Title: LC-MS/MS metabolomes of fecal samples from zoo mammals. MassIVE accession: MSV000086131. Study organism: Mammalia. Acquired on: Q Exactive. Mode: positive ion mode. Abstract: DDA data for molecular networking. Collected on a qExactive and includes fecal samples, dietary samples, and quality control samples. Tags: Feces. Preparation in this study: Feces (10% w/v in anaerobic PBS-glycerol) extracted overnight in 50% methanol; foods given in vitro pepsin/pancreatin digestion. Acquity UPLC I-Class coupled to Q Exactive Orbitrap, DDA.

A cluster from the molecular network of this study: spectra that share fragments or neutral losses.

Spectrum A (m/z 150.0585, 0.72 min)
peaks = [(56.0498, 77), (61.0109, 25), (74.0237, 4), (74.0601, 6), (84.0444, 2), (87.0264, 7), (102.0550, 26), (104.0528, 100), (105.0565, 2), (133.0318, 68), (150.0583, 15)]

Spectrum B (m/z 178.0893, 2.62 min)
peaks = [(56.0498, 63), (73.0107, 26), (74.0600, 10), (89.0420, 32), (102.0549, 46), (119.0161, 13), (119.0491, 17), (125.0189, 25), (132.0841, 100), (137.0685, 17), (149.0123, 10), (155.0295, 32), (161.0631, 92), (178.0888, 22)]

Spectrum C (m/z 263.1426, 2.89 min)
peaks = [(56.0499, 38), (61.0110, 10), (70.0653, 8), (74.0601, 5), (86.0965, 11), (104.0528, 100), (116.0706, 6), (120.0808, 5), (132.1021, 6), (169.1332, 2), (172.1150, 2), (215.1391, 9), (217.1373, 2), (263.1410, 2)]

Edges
B - A: 28.0308 (+C2H4)
C - A: 113.0841 (+C6H11NO)

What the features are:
A: Peaks explained: 133.0318 C5H9O2S+, 104.0528 C4H10NS+, 102.0550 C4H8NO2+, 56.0498 C3H6N+. Putatively Methionine (C5H11NO2S, [M+H]+): CSCCC(N)C(=O)O
B: Composition C7H16NO2S+; not identified further.
C: Likely formula C11H22N2O3S ([M+H]+, ion C11H23N2O3S+).
